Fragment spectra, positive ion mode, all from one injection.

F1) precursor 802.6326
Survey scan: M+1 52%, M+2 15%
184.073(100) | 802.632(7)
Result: [M+H]+ of PC 37:1, C45H88NO8P. (p = 1.00). RT = 9.8 min Energy setting: 22.5.
Peaks: 184.073 C5H15NO4P+; 802.632 C45H89NO8P+ precursor

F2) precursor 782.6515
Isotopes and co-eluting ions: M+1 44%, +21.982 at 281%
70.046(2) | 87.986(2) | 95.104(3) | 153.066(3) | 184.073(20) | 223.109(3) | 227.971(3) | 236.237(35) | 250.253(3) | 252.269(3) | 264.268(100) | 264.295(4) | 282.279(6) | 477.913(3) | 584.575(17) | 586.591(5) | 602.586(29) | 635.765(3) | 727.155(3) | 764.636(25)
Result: Level 3: HexCer 40:2;O2 | C46H87NO8 | [M+H]+. Sum composition; the individual chains are not resolved. RT = 9.8 min Energy setting: 22.5.
Peaks: 236.237 C16H30N+; 264.268 C18H34N+; 282.279 C18H36NO+; 584.575 C40H74NO+; 586.591 C40H76NO+; 602.586 C40H76NO2+; 764.636 C46H86NO7+

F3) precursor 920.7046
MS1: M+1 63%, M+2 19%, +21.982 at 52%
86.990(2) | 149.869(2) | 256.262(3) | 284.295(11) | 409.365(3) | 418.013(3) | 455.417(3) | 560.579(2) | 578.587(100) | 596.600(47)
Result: Ion C50H98NO13+, likely [M+H]+ of C50H97NO13; structure open. Likely class: Sphingolipids. (p = 1.00). RT = 9.9 min Energy setting: 22.5.
Peaks: 284.295 C18H38NO+; 578.587 C38H76NO2+; 596.600 C38H78NO3+

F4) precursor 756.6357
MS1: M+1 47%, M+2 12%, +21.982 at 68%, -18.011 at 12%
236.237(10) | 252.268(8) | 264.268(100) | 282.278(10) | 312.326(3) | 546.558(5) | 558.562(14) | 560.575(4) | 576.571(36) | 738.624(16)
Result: HexCer 18:1;O2/20:0, C44H85NO8, [M+H]+; hexosylceramide by its class-specific fragments. RT = 9.9 min Energy setting: 22.5.
Peaks: 236.237 C16H30N+; 252.268 C17H34N+; 264.268 C18H34N+; 282.278 C18H36NO+; 546.558 C37H72NO+; 558.562 C38H72NO+; 576.571 C38H74NO2+; 738.624 C44H84NO7+

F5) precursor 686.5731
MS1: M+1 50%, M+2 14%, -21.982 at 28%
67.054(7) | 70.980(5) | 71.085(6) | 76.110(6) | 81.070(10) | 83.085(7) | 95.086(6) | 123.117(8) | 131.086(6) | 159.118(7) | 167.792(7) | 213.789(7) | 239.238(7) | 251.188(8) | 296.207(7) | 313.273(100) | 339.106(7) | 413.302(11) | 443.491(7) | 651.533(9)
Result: Lipid: DG 16:0_24:6 (C43H72O5, [M+NH4]+). RT = 9.9 min Energy setting: 22.5.
Peaks: 67.054 C5H7+; 71.085 C5H11+; 81.070 C6H9+; 83.085 C6H11+; 95.086 C7H11+; 123.117 C9H15+; 131.086 C10H11+; 239.238 C16H31O+; 313.273 C19H37O3+; 651.533 C43H71O4+

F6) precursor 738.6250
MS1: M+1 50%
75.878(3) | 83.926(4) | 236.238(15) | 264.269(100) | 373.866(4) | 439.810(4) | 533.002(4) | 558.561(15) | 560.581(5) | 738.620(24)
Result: Ion C44H84NO7+, likely [M+H-H2O]+ of C44H85NO8; structure open. Likely class: Sphingolipids. (p = 0.97). RT = 9.9 min Energy setting: 22.5.
Peaks: 236.238 C16H30N+; 264.269 C18H34N+; 558.561 C38H72NO+; 738.620 C44H84NO7+ precursor

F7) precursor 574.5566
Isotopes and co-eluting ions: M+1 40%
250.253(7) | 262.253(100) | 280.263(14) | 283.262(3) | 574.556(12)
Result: Ion formula C38H72NO2+; adduct and structure open. Likely class: Fatty Acyls. (p = 1.00). RT = 9.9 min Energy setting: 22.5.
Peaks: 250.253 C17H32N+; 262.253 C18H32N+; 280.263 C18H34NO+; 574.556 C38H72NO2+ precursor

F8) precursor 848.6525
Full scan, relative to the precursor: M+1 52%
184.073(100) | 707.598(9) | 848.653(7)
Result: Level 3: PC O-42:6 | C50H90NO7P | [M+H]+. RT = 9.9 min Energy setting: 22.5.
Peaks: 184.073 C5H15NO4P+; 848.653 C50H91NO7P+ precursor

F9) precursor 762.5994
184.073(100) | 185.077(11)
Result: Ion C42H85NO8P+, likely [M+H]+ of C42H84NO8P; structure open. Likely class: Glycerophospholipids. (p = 1.00). RT = 9.9 min Energy setting: 22.5.
Peaks: 184.073 C5H15NO4P+

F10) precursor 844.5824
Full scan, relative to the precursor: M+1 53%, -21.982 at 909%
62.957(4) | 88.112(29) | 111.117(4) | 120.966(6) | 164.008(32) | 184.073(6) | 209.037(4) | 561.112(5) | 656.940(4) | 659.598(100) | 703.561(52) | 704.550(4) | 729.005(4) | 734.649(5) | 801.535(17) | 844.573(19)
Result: Ion formula C47H84NNaO8P+; adduct and structure open. Likely class: Glycerophospholipids. Another ion of the same compound would help confirm this. (p = 0.97). RT = 9.9 min Energy setting: 22.5.
Peaks: 88.112 C5H14N+; 164.008 C2H8NNaO4P+; 844.573 C47H84NNaO8P+ precursor

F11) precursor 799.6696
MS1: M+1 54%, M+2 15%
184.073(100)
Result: [M+H]+ of SM 41:2;O2, C46H91N2O6P. (p = 0.99). RT = 9.9 min Energy setting: 22.5.
Peaks: 184.073 C5H15NO4P+

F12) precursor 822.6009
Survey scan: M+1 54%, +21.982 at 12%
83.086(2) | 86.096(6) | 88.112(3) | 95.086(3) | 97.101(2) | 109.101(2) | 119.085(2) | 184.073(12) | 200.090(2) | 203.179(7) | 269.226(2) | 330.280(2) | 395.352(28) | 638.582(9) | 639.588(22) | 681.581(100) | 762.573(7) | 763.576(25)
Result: Ion formula C47H85NO8P+; adduct and structure open. Likely class: Glycerophospholipids. (p = 0.99). RT = 10.0 min Energy setting: 22.5.
Peaks: 86.096 C5H12N+; 184.073 C5H15NO4P+; 203.179 C15H23+; 395.352 C25H47O3+; 681.581 C45H77O4+

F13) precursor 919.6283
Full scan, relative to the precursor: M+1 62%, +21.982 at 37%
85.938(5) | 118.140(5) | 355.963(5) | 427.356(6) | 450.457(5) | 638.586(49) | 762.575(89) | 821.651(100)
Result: Unknown. RT = 10.0 min Energy setting: 22.5.

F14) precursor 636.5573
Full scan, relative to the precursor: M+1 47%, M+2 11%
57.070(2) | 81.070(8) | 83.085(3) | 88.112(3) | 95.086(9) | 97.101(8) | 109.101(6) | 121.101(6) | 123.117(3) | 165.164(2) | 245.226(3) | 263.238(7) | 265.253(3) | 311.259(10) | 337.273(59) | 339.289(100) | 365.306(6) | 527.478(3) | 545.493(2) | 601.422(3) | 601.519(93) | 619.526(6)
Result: Level 3: DG 18:1_18:2 | C39H70O5 | [M+NH4]+. RT = 10.0 min Energy setting: 22.5.
Peaks: 81.070 C6H9+; 95.086 C7H11+; 97.101 C7H13+; 109.101 C8H13+; 121.101 C9H13+; 263.238 C18H31O+; 311.259 C19H35O3+; 337.273 C21H37O3+; 339.289 C21H39O3+; 365.306 C23H41O3+; 601.519 C39H69O4+; 619.526 C39H71O5+

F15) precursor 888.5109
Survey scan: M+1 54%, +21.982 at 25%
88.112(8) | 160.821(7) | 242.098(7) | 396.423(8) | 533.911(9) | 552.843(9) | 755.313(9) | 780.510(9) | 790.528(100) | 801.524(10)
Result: No annotation. RT = 10.0 min Energy setting: 22.5.

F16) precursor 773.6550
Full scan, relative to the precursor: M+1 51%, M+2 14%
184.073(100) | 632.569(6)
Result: [M+H]+ of SM 39:1;O2, C44H89N2O6P. (p = 0.97). RT = 10.0 min Energy setting: 22.5.
Peaks: 184.073 C5H15NO4P+

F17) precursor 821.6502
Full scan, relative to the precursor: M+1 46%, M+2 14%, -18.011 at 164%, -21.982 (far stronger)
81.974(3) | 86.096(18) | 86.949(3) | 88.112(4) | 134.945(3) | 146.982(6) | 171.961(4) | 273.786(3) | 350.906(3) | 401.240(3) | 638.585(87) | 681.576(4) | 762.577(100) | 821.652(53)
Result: Ion C46H91N2NaO6P+, likely [M+Na]+ of C46H91N2O6P; structure open. Likely class: Sphingolipids. (p = 0.95). RT = 10.0 min Energy setting: 22.5.
Peaks: 86.096 C5H12N+; 146.982 C2H5NaO4P+; 762.577 C43H82NNaO6P+; 821.652 C46H91N2NaO6P+ precursor

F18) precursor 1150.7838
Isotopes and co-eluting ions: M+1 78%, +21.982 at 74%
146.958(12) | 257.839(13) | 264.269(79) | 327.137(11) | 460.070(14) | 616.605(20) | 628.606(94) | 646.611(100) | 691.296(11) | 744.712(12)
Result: Not annotated. RT = 10.0 min Energy setting: 22.5.

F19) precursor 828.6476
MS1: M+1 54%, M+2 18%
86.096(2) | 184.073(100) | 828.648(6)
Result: Best ion formula, uncertain: C47H91NO8P+. RT = 10.0 min Energy setting: 22.5.
Peaks: 184.073 C5H15NO4P+; 828.648 C47H91NO8P+ precursor

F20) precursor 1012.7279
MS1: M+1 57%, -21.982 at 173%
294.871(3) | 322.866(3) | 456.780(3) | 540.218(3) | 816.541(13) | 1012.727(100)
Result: No confident match or formula. RT = 10.0 min Energy setting: 22.5.

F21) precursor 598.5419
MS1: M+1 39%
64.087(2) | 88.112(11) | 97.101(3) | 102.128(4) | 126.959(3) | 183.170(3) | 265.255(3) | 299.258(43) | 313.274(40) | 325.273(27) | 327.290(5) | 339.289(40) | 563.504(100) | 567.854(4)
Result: Ion formula C36H72NO5+; adduct and structure open. Likely class: Glycerolipids. (p = 1.00). RT = 10.0 min Energy setting: 22.5.
Peaks: 299.258 C18H35O3+; 313.274 C19H37O3+; 325.273 C20H37O3+; 327.290 C20H39O3+; 339.289 C21H39O3+; 563.504 C36H67O4+

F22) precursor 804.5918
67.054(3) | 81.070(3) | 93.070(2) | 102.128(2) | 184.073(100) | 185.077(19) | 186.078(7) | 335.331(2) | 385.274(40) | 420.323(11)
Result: Ion C47H83NO7P+, likely [M+H]+ of C47H82NO7P; structure open. Likely class: Glycerophospholipids. (p = 0.93). RT = 10.0 min Energy setting: 22.5.
Peaks: 184.073 C5H15NO4P+; 385.274 C25H37O3+; 420.323 C22H47NO4P+

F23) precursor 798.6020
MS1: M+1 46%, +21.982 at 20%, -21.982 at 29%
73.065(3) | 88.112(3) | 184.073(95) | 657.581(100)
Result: Ion formula C45H85NO8P+; adduct and structure open. Likely class: Glycerophospholipids. (p = 1.00). RT = 10.1 min Energy setting: 22.5.
Peaks: 184.073 C5H15NO4P+; 657.581 C43H77O4+

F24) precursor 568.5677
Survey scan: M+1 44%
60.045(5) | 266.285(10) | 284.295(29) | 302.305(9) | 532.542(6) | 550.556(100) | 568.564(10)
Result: [M+H]+ of Cer 36:0;O2, C36H73NO3; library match, given at the level the spectrum supports. Compound class: ceramide. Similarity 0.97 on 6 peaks. RT = 10.1 min Energy setting: 22.5.
Peaks: 60.045 C2H6NO+; 266.285 C18H36N+; 284.295 C18H38NO+; 302.305 C18H40NO2+; 550.556 C36H72NO2+; 568.564 C36H74NO3+ precursor

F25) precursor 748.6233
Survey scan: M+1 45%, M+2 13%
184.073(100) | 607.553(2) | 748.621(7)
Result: Level 3: PC O-34:0 | C42H86NO7P | [M+H]+. RT = 10.1 min Energy setting: 22.5.
Peaks: 184.073 C5H15NO4P+; 748.621 C42H87NO7P+ precursor

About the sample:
Sample origin: Homo sapiens
MS platform: Thermo Q Exactive Orbitrap
Treatment: untreated control
Material: HepG2 cells
Time: 24 h
Strain: HepG2
Method: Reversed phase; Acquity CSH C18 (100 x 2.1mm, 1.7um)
This injection: variable: Control
Project: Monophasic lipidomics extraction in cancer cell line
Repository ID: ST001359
